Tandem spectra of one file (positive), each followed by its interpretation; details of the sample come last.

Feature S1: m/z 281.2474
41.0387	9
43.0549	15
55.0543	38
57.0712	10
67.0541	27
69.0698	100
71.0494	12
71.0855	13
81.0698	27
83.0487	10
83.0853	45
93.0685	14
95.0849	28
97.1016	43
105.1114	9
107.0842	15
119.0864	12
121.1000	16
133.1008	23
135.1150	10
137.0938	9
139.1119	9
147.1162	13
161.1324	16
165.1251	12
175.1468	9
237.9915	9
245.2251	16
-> Ion formula C18H33O2+; adduct and structure open. Confidence 1.00.
Peak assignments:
- 245.2251: C18H29+ loss of 2 H2O
- 147.1162: C11H15+ loss of C7H18O2
- 139.1119: C9H15O+ loss of C9H18O
- 133.1008: C10H13+ loss of C8H20O2
- 121.1000: C9H13+ loss of C9H20O2
- 97.1016: C7H13+ loss of C11H20O2
- 95.0849: C7H11+ loss of C11H22O2
- 83.0853: C6H11+ loss of C12H22O2
- 83.0487: C5H7O+ loss of C13H26O
- 81.0698: C6H9+
- 71.0855: C5H11+
- 71.0494: C4H7O+
- 69.0698: C5H9+
- 67.0541: C5H7+
- 55.0543: C4H7+
- 43.0549: C3H7+
- 41.0387: C3H5+

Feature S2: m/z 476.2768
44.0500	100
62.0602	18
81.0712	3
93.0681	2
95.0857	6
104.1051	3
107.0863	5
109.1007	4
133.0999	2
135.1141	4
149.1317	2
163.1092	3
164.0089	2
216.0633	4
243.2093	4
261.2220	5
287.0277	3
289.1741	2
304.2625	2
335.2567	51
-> lysophosphatidylethanolamine; LPE 18:3; C23H42NO7P; [M+H]+.
Peak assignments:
- 335.2567: C21H35O3+ loss of C2H8NO4P
- 109.1007: C8H13+
- 95.0857: C7H11+
- 62.0602: C2H8NO+
- 44.0500: C2H6N+

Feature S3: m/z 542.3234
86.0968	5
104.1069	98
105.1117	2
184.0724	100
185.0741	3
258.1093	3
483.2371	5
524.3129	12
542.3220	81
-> [M+H]+ of LPC 20:5, C28H48NO7P (rule-based lipid annotation).
Peak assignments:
- 542.3220: C28H49NO7P+ (precursor)
- 524.3129: C28H47NO6P+ loss of H2O
- 184.0724: C5H15NO4P+
- 104.1069: C5H14NO+
- 86.0968: C5H12N+

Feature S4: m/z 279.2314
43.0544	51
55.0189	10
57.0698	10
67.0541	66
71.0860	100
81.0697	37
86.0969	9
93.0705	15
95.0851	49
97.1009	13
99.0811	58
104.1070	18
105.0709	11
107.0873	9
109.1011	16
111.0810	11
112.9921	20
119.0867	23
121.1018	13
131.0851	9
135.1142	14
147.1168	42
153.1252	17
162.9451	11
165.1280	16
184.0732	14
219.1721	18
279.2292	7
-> Ion formula C18H31O2+; adduct and structure open. Confidence 1.00.
Peak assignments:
- 279.2292: C18H31O2+ (precursor)
- 165.1280: C11H17O+ loss of C7H14O
- 147.1168: C11H15+ loss of C7H16O2
- 131.0851: C10H11+ loss of C8H20O2
- 121.1018: C9H13+ loss of C9H18O2
- 111.0810: C7H11O+ loss of C11H20O
- 109.1011: C8H13+ loss of C10H18O2
- 99.0811: C6H11O+ loss of C12H20O
- 97.1009: C7H13+ loss of C11H18O2
- 95.0851: C7H11+ loss of C11H20O2
- 93.0705: C7H9+ loss of C11H22O2
- 81.0697: C6H9+ loss of C12H22O2
- 71.0860: C5H11+
- 67.0541: C5H7+
- 57.0698: C4H9+
- 43.0544: C3H7+

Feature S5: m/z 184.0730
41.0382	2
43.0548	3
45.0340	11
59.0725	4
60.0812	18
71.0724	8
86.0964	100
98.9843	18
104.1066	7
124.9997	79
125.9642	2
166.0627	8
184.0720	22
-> Ion formula C5H15NO4P+; adduct and structure open. Confidence 1.00.
Peak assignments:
- 184.0720: C5H15NO4P+ (precursor)
- 166.0627: C5H13NO3P+ loss of H2O
- 124.9997: C2H6O4P+ loss of C3H9N
- 104.1066: C5H14NO+ loss of HPO3
- 98.9843: H4O4P+ loss of C5H11N
- 86.0964: C5H12N+ loss of H3PO4
- 60.0812: C3H10N+ loss of C2H5O4P
- 45.0340: C2H5O+ loss of C3H10NO3P

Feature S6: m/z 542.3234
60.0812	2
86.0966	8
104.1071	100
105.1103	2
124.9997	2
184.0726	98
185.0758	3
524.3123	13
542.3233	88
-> LPC 20:5, C28H48NO7P, [M+H]+; lysophosphatidylcholine by its class-specific fragments. The chain is known only by its carbons and double bonds.
Peak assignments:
- 542.3233: C28H49NO7P+ (precursor)
- 524.3123: C28H47NO6P+ loss of H2O
- 184.0726: C5H15NO4P+
- 104.1071: C5H14NO+
- 86.0966: C5H12N+

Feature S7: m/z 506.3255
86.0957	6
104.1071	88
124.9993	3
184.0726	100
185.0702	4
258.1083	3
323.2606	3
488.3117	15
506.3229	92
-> Fragments are those of a lysophosphatidylcholine. Mass fits LPC 17:2, C25H48NO7P, as [M+H]+. Double-bond position and branching are not determined.
Peak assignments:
- 506.3229: C25H49NO7P+ (precursor)
- 488.3117: C25H47NO6P+ loss of H2O
- 184.0726: C5H15NO4P+
- 104.1071: C5H14NO+
- 86.0957: C5H12N+

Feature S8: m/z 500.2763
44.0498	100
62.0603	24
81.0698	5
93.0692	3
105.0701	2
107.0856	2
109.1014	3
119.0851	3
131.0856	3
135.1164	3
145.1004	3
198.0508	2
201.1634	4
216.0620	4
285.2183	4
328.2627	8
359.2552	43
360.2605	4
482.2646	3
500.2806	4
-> Level 3: LPE 20:5 | C25H42NO7P | [M+H]+.
Peak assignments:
- 500.2806: C25H43NO7P+ (precursor)
- 328.2627: C22H34NO+ loss of C3H9O6P
- 81.0698: C6H9+
- 62.0603: C2H8NO+
- 44.0498: C2H6N+

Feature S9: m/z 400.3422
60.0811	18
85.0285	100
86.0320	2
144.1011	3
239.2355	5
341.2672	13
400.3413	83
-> Ion formula C23H46NO4+; adduct and structure open. Likely class: Fatty Acyls. Confidence 1.00.
Peak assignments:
- 400.3413: C23H46NO4+ (precursor)
- 341.2672: C20H37O4+ loss of C3H9N
- 239.2355: C16H31O+ loss of C7H15NO3
- 85.0285: C4H5O2+
- 60.0811: C3H10N+

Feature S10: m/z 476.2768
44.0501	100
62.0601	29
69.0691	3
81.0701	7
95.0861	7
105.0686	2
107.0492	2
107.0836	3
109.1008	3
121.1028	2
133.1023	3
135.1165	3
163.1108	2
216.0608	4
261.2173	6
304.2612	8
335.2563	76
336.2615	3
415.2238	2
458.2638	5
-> LPE 18:3, C23H42NO7P, [M+H]+; lysophosphatidylethanolamine by its class-specific fragments. Double-bond position and branching are not determined.
Peak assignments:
- 458.2638: C23H41NO6P+ loss of H2O
- 335.2563: C21H35O3+ loss of C2H8NO4P
- 95.0861: C7H11+
- 81.0701: C6H9+
- 62.0601: C2H8NO+
- 44.0501: C2H6N+

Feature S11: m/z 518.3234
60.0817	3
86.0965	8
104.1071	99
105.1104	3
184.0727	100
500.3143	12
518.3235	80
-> Lipid: LPC 18:3 (C26H48NO7P, [M+H]+).
Peak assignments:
- 518.3235: C26H49NO7P+ (precursor)
- 500.3143: C26H47NO6P+ loss of H2O
- 184.0727: C5H15NO4P+
- 104.1071: C5H14NO+
- 86.0965: C5H12N+

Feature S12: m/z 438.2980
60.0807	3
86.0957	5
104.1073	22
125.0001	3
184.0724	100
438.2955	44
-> Likely formula C21H44NO6P ([M+H]+, ion C21H45NO6P+). Confidence 0.95.
Peak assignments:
- 438.2955: C21H45NO6P+ (precursor)
- 184.0724: C5H15NO4P+
- 104.1073: C5H14NO+
- 86.0957: C5H12N+

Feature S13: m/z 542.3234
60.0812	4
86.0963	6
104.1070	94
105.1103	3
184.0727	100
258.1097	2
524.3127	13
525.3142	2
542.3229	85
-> Lipid: LPC 20:5 (C28H48NO7P, [M+H]+). Double-bond position and branching are not determined.
Peak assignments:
- 542.3229: C28H49NO7P+ (precursor)
- 524.3127: C28H47NO6P+ loss of H2O
- 184.0727: C5H15NO4P+
- 104.1070: C5H14NO+
- 86.0963: C5H12N+

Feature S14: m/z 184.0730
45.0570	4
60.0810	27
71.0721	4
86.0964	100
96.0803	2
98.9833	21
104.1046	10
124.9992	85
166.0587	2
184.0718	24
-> Ion formula C5H15NO4P+; adduct and structure open. Confidence 1.00.
Peak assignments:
- 184.0718: C5H15NO4P+ (precursor)
- 124.9992: C2H6O4P+ loss of C3H9N
- 98.9833: H4O4P+ loss of C5H11N
- 86.0964: C5H12N+ loss of H3PO4
- 60.0810: C3H10N+ loss of C2H5O4P

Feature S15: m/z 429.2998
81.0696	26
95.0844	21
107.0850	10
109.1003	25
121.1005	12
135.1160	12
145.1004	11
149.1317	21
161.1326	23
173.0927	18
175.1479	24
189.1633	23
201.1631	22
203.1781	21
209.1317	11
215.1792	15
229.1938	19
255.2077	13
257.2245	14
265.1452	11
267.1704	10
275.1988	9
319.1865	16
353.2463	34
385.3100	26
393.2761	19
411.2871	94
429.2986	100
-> Ion formula C27H41O4+; adduct and structure open. Confidence 0.99.
Peak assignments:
- 429.2986: C27H41O4+ (precursor)
- 411.2871: C27H39O3+ loss of H2O
- 385.3100: C26H41O2+ loss of CO2
- 353.2463: C24H33O2+ loss of C3H8O2
- 275.1988: C18H27O2+ loss of C9H14O2
- 229.1938: C17H25+
- 215.1792: C16H23+
- 209.1317: C16H17+
- 203.1781: C15H23+
- 201.1631: C15H21+
- 189.1633: C14H21+
- 175.1479: C13H19+
- 161.1326: C12H17+
- 149.1317: C11H17+
- 145.1004: C11H13+
- 135.1160: C10H15+
- 121.1005: C9H13+
- 109.1003: C8H13+
- 107.0850: C8H11+
- 95.0844: C7H11+
- 81.0696: C6H9+

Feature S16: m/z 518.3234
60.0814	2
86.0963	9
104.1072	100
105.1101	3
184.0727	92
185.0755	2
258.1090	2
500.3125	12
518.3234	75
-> [M+H]+ of LPC 18:3, C26H48NO7P (rule-based lipid annotation).
Peak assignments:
- 518.3234: C26H49NO7P+ (precursor)
- 500.3125: C26H47NO6P+ loss of H2O
- 184.0727: C5H15NO4P+
- 104.1072: C5H14NO+
- 86.0963: C5H12N+

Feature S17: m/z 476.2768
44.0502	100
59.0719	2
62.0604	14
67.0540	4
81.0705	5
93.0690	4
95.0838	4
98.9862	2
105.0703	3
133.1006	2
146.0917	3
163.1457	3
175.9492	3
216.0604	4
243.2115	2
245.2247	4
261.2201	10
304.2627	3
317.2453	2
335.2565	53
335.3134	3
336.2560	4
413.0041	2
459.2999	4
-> Lipid: LPE 18:3 (C23H42NO7P, [M+H]+).
Peak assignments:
- 335.2565: C21H35O3+ loss of C2H8NO4P
- 261.2201: C18H29O+
- 81.0705: C6H9+
- 62.0604: C2H8NO+
- 44.0502: C2H6N+

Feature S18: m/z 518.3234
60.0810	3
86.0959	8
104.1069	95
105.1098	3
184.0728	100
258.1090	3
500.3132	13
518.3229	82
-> Fragments are those of a lysophosphatidylcholine. Mass fits LPC 18:3, C26H48NO7P, as [M+H]+.
Peak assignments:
- 518.3229: C26H49NO7P+ (precursor)
- 500.3132: C26H47NO6P+ loss of H2O
- 184.0728: C5H15NO4P+
- 104.1069: C5H14NO+
- 86.0959: C5H12N+

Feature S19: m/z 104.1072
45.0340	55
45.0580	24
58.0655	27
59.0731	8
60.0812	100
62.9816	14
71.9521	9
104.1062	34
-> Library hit: Choline; C5H14NO; [M]+; C[N+](C)(C)CCO. A positional isomer or stereoisomer could give the same spectrum. Compound class: Organic nitrogen compounds / Organonitrogen compounds. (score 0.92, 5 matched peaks).
Peak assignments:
- 104.1062: C5H14NO+ (precursor)
- 60.0812: C3H10N+ protonated trimethylamine
- 58.0655: C3H8N+ dimethyliminium
- 45.0340: C2H5O+ loss of C3H9N

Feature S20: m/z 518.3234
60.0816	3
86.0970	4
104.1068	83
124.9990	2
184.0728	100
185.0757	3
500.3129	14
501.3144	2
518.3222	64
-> lysophosphatidylcholine; LPC 18:3; C26H48NO7P; [M+H]+.
Peak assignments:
- 518.3222: C26H49NO7P+ (precursor)
- 500.3129: C26H47NO6P+ loss of H2O
- 184.0728: C5H15NO4P+
- 104.1068: C5H14NO+
- 86.0970: C5H12N+

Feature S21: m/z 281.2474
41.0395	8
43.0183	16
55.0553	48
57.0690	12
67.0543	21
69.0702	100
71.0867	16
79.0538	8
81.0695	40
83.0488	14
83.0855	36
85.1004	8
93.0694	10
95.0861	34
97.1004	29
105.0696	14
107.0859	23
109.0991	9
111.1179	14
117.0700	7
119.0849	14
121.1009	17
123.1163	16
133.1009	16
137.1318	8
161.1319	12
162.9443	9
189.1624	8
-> Ion formula C18H33O2+; adduct and structure open. Likely class: Fatty Acyls. Confidence 1.00.
Peak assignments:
- 137.1318: C10H17+ loss of C8H16O2
- 133.1009: C10H13+ loss of C8H20O2
- 123.1163: C9H15+ loss of C9H18O2
- 121.1009: C9H13+ loss of C9H20O2
- 119.0849: C9H11+ loss of C9H22O2
- 117.0700: C9H9+ loss of C9H24O2
- 107.0859: C8H11+ loss of C10H22O2
- 105.0696: C8H9+ loss of C10H24O2
- 97.1004: C7H13+ loss of C11H20O2
- 95.0861: C7H11+ loss of C11H22O2
- 93.0694: C7H9+ loss of C11H24O2
- 85.1004: C6H13+ loss of C12H20O2
- 83.0855: C6H11+ loss of C12H22O2
- 83.0488: C5H7O+ loss of C13H26O
- 81.0695: C6H9+
- 79.0538: C6H7+
- 69.0702: C5H9+
- 67.0543: C5H7+
- 57.0690: C4H9+
- 43.0183: C2H3O+
- 41.0395: C3H5+

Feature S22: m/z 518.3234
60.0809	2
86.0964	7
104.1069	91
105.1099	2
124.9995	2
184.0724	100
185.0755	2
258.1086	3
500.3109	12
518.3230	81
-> Level 3: LPC 18:3 | C26H48NO7P | [M+H]+. Double-bond position and branching are not determined.
Peak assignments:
- 518.3230: C26H49NO7P+ (precursor)
- 500.3109: C26H47NO6P+ loss of H2O
- 184.0724: C5H15NO4P+
- 104.1069: C5H14NO+
- 86.0964: C5H12N+

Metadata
Species: Homo sapiens
Instrument: 6545 Q-TOF LC/MS
Study: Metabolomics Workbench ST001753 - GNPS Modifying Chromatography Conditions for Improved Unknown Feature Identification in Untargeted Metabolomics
